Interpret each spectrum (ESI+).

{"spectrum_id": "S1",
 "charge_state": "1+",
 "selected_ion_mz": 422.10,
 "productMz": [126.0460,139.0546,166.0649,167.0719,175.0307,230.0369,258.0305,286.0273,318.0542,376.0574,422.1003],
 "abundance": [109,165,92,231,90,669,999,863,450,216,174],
 "ann": ["","C11H7+","","","C11H8Cl+","C13H9ClNO+ (loss of C7H12O6)","","C15H9ClNO3+ (loss of C5H12O4)","","","precursor"]}
-> Level 3: C20H20ClNO7 | [M+H]+ | O-Des[2-aminoethyl]-O-carboxymethyl dehydroamlodipine or isomer | C(=O)(OC)c1c(C)nc(COCC(=O)O)c(C(=O)OCC)c1-c1ccccc1Cl. Retention 209 s.

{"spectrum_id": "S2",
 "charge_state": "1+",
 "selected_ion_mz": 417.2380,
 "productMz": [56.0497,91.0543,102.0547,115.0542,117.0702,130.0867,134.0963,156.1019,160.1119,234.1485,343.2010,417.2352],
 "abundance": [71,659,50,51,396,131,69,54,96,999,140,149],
 "ann": ["C3H6N+","C7H7+","C4H8NO2+","","C9H9+","C6H12NO2+","C9H12N+","C8H14NO2+","C11H14N+","C14H20NO2+ (loss of C9H13NO3)","C20H27N2O3+ (loss of C3H6O2)","precursor"]}
-> Neutral formula C23H32N2O5 ([M+H]+); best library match ramipril, SMILES CCOC(=O)C(CCc1ccccc1)NC(C)C(=O)N1C(C(=O)O)CC2CCCC21. Ambiguous: Zabicipril (CCOC(=O)C(CCc1ccccc1)NC(C)C(=O)N1C2CCC(CC2)C1C(=O)O) fits too. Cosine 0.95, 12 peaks. Retention 211 s.

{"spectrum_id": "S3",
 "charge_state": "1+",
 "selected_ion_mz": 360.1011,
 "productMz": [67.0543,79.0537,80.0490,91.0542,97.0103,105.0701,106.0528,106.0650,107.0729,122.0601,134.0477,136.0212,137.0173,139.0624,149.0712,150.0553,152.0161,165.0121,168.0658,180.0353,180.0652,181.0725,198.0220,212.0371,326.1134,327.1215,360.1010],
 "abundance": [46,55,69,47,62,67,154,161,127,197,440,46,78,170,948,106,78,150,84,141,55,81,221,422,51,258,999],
 "ann": ["","C6H7+","","","","","C6H6N2+•","C7H8N+","C7H9N+•","C7H8NO+","C7H6N2O+•","C7H6NS+","C6H5N2S+","","C8H9N2O+","C8H8NO2+","C7H6NOS+","C7H5N2OS+ (loss of C10H13NO3)","","","C9H10NO3+ (loss of C8H8N2OS)","","","C9H10NO3S+ (loss of C8H8N2O)","C17H16N3O4+ (loss of H2S)","C17H17N3O4+•","precursor"]}
-> C17H17N3O4S, [M+H]+: Omeprazole sulfide 5-carboxylic acid or an isomer (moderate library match). COc1ccc2[nH]c(SCc3ncc(C(=O)O)c(OC)c3C)nc2c1. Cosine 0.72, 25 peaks. Retention 238 s.

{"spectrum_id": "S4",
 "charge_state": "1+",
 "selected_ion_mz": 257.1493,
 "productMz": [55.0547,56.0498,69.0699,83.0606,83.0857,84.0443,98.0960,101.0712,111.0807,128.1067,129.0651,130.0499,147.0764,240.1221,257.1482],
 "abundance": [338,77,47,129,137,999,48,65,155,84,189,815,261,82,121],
 "ann": ["C4H7+","","C5H9+ (loss of C7H12N2O4)","C4H7N2+ (loss of C8H14O4)","C6H11+ (piece *C=CCCCC)","C4H6NO+ (loss of C8H15NO3)","","C4H9N2O+ (loss of C8H12O3)","C7H11O+ (piece *C(=O)C=CCCCC)","C7H14NO+ (piece *NC(=O)C=CCCCC)","C5H9N2O2+ (loss of C7H12O2)","C5H8NO3+ (piece *C(CCC(N)=O)C(=O)O)","C5H11N2O3+ (piece *NC(CCC(N)=O)C(=O)O)","","precursor"]}
-> C12H20N2O4, [M+H]+, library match (level 2). SMILES CCCCC=CC(=O)NC(CCC(N)=O)C(=O)O. Retention 250 s.

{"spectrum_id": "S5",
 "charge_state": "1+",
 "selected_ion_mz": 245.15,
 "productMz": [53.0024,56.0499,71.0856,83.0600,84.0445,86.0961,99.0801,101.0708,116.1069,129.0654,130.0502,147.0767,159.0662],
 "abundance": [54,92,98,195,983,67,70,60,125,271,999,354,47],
 "ann": ["","","C5H11+ (piece *CCCCC)","C4H7N2+ (loss of C7H14O4)","C4H6NO+ (loss of C7H15NO3)","","C6H11O+ (piece *C(=O)CCCCC)","C4H9N2O+ (loss of C7H12O3)","C6H14NO+ (piece *NC(=O)CCCCC)","C5H9N2O2+ (loss of C6H12O2)","C5H8NO3+ (piece *C(CCC(N)=O)C(=O)O)","C5H11N2O3+ (piece *NC(CCC(N)=O)C(=O)O)",""]}
-> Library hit: CCCCCC(=O)NC(CCC(N)=O)C(=O)O; C11H20N2O4; [M+H]+. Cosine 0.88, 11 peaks. Retention 252 s.

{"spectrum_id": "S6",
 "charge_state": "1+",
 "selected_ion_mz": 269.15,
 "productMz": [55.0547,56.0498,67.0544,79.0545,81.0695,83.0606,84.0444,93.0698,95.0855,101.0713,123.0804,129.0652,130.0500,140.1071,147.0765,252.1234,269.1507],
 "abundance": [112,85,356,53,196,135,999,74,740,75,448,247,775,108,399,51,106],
 "ann": ["","","C5H7+","C6H7+ (loss of C7H14N2O4)","C6H9+ (loss of C7H12N2O4)","C4H7N2+ (loss of C9H14O4)","C4H6NO+ (loss of C9H15NO3)","C7H9+ (loss of C6H12N2O4)","C7H11+ (loss of C6H10N2O4)","C4H9N2O+ (loss of C9H12O3)","C8H11O+ (loss of C5H10N2O3)","C5H9N2O2+ (loss of C8H12O2)","C5H8NO3+ (loss of C8H13NO)","C8H14NO+ (loss of C5H7NO3)","C5H11N2O3+ (loss of C8H10O)","C13H18NO4+ (loss of NH3)","precursor"]}
-> Level 3: C13H20N2O4 | [M+H]+ | FA 8:2 amide of glutamine or isomer. Retention 254 s.

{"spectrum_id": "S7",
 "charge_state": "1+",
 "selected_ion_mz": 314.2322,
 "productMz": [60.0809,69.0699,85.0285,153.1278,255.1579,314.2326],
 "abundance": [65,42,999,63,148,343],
 "ann": ["C3H10N+","C5H9+","C4H5O2+","C10H17O+ (loss of C7H15NO3)","","precursor"]}
-> Lipid: CAR 10:1 (C17H31NO4, [M+H]+). Double-bond position and branching are not determined. Retention 256 s.

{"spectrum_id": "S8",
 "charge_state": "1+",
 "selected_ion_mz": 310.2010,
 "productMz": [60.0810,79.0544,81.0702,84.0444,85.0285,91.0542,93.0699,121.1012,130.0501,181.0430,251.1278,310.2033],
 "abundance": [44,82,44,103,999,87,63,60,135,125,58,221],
 "ann": ["C3H10N+","C6H7+","C6H9+","C4H6NO+","C4H5O2+","C7H7+","C7H9+","C9H13+ (loss of C8H15NO4)","C5H8NO3+ (loss of C12H20O)","","C14H19O4+ (loss of C3H9N)","precursor"]}
-> acylcarnitine; CAR 10:3; C17H27NO4; [M+H]+. Retention 257 s.

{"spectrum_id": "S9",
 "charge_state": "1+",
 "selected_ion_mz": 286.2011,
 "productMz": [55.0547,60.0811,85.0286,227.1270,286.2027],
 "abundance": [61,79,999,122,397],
 "ann": ["C4H7+","C3H10N+","C4H5O2+","C12H19O4+ (loss of C3H9N)","precursor"]}
-> CAR 8:1, C15H27NO4, [M+H]+ (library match). Retention 258 s.

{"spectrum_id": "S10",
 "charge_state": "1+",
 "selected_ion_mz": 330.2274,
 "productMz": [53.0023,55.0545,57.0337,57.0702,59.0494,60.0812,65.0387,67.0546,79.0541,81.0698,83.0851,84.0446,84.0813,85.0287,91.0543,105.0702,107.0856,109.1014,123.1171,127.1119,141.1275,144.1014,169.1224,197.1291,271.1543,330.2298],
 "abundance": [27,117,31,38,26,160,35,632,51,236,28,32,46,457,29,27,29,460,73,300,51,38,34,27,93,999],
 "ann": ["C3HO+","C4H7+","C3H5O+","C4H9+","C3H7O+","C3H10N+","C5H5+","C5H7+","C6H7+","C6H9+","C6H11+","C4H6NO+","C5H10N+","C4H5O2+","C7H7+","C8H9+","C8H11+","C8H13+","C9H15+","C8H15O+","C9H17O+ (loss of C8H15NO4)","C7H14NO2+ (loss of C10H18O3)","C10H17O2+ (loss of C7H15NO3)","","C14H23O5+ (loss of C3H9N)","precursor"]}
-> Lipid: CAR 10:1;O (C17H31NO5, [M+H]+). Retention 258 s.

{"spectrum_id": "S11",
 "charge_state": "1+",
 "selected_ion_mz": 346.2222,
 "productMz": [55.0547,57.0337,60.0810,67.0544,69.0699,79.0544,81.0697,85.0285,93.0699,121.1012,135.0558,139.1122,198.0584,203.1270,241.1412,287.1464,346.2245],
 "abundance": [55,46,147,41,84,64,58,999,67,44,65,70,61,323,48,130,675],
 "ann": ["C4H7+","C3H5O+","C3H10N+","C5H7+","C5H9+","C6H7+","C6H9+","C4H5O2+","C7H9+","C9H13+","","C9H15O+","","C10H19O4+ (loss of C7H13NO2)","","","precursor"]}
-> acylcarnitine; CAR 10:1;O2; C17H31NO6; [M+H]+. Retention 259 s.

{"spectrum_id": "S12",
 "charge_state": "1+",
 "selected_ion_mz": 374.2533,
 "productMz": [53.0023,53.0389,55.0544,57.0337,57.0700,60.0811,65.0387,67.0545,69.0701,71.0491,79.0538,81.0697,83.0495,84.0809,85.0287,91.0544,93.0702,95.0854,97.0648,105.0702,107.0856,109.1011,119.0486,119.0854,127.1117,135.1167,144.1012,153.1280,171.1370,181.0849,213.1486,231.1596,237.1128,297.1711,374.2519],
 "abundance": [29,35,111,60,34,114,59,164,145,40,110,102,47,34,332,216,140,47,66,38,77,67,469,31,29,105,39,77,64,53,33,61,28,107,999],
 "ann": ["C3HO+","C4H5+","C4H7+","C3H5O+","C4H9+","C3H10N+","C5H5+","C5H7+","C5H9+","C4H7O+","C6H7+","C6H9+","C5H7O+","C5H10N+","C4H5O2+","C7H7+","C7H9+","C7H11+","C6H9O+","C8H9+","C8H11+","C8H13+","C8H7O+","C9H11+","C8H15O+","C10H15+","C7H14NO2+","C10H17O+","C10H19O2+","","C12H21O3+ (loss of C7H15NO3)","C12H23O4+ (loss of C7H13NO2)","","","precursor"]}
-> CAR 12:1;O2, C19H35NO6, [M+H]+; acylcarnitine by its class-specific fragments. Retention 260 s.

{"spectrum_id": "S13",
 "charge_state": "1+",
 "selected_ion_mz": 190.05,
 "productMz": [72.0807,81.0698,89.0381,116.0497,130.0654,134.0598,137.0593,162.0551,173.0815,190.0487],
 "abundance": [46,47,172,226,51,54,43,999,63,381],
 "ann": ["","","C7H5+ (loss of C3H3NO3)","C8H6N+ (loss of C2H2O3)","","C8H8NO+ (loss of C2O2)","","C9H8NO2+ (loss of CO)","","precursor"]}
-> C10H7NO3, [M+H]+: Kynurenic acid or an isomer (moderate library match). OC(=O)c1cc(=O)c2ccccc2[nH]1. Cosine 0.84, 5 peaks. Retention 268 s.

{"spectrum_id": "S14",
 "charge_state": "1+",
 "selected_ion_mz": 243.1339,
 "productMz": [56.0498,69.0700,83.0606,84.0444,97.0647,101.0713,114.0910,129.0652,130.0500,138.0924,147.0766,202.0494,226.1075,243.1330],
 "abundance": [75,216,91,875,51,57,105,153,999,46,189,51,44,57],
 "ann": ["","C5H9+ (piece *C=CCCC)","C4H7N2+ (loss of C7H12O4)","C4H6NO+ (loss of C7H13NO3)","C6H9O+ (piece *C(=O)C=CCCC)","C4H9N2O+ (loss of C7H10O3)","C6H12NO+ (piece *NC(=O)C=CCCC)","C5H9N2O2+ (loss of C6H10O2)","C5H8NO3+ (piece *C(CCC(N)=O)C(=O)O)","","C5H11N2O3+ (piece *NC(CCC(N)=O)C(=O)O)","","C11H16NO4+ (loss of NH3)","precursor"]}
-> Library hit: CCCC=CC(=O)NC(CCC(N)=O)C(=O)O; C11H18N2O4; [M+H]+. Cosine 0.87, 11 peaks. Retention 270 s.

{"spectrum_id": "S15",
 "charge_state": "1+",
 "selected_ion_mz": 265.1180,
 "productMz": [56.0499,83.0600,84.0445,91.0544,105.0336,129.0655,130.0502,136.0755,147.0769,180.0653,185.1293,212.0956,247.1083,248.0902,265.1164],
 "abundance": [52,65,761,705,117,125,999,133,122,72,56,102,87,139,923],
 "ann": ["C3H6N+","C4H7N2+ (loss of C9H10O4)","C4H6NO+ (loss of C9H11NO3)","C7H7+ benzyl/tropylium","","C5H9N2O2+ (loss of C8H8O2)","C5H8NO3+ (piece *C(CCC(N)=O)C(=O)O)","C8H10NO+ (piece *NC(=O)Cc1ccccc1)","C5H11N2O3+ (piece *NC(CCC(N)=O)C(=O)O)","","","","C13H15N2O3+ (loss of H2O)","","precursor"]}
-> [M+H]+ of Phenylacetylglutamine (C13H16N2O4); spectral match. NC(=O)CCC(NC(=O)Cc1ccccc1)C(=O)O. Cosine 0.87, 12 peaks. Retention 272 s.

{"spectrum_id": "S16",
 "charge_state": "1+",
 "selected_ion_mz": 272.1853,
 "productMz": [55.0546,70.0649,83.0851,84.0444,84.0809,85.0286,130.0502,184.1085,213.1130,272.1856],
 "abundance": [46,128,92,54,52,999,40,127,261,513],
 "ann": ["C4H7+","C4H8N+","C6H11+ (loss of C8H15NO4)","C4H6NO+ (loss of C10H20O3)","C5H10N+ (loss of C9H16O4)","C4H5O2+ (loss of C10H21NO2)","C5H8NO3+ (loss of C9H18O)","","C11H17O4+ (loss of C3H9N)","precursor"]}
-> acylcarnitine; CAR 7:1; C14H25NO4; [M+H]+. Retention 278 s.

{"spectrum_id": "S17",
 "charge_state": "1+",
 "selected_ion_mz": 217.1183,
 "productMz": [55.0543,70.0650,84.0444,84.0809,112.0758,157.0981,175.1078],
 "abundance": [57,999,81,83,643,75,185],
 "ann": ["","C4H8N+ (loss of C5H9NO4)","","C5H10N+ (loss of C4H7NO4)","C6H10NO+ (loss of C3H7NO3)","C7H13N2O2+ (loss of C2H4O2)","C7H15N2O3+ (loss of C2H2O)"]}
-> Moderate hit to 2,5-Bis(acetylamino)pentanoic acid, CC(=O)NCCCC(NC(C)=O)C(=O)O; C9H16N2O4 as [M+H]+. The formula is firmer than the structure. Retention 279 s.

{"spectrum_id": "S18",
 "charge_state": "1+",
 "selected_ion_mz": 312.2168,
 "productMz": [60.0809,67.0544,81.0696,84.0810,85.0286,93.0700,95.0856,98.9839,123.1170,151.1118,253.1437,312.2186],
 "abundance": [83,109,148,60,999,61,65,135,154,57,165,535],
 "ann": ["C3H10N+","C5H7+","C6H9+","C5H10N+","C4H5O2+","C7H9+","C7H11+","","C9H15+ (loss of C8H15NO4)","C10H15O+ (loss of C7H15NO3)","C14H21O4+ (loss of C3H9N)","precursor"]}
-> Fragments are those of a acylcarnitine. Mass fits CAR 10:2, C17H29NO4, as [M+H]+. Double-bond position and branching are not determined. Retention 291 s.

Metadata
Source: Homo sapiens
Instrument: Q Exactive
Sample: method: pHILIC, Q Exactive, positive mode MS/MS; extract: chloroform/methanol/water (1:3:1); material: urine; smoking: NonSmoker; clinical group: resistant hypertension patients
Project: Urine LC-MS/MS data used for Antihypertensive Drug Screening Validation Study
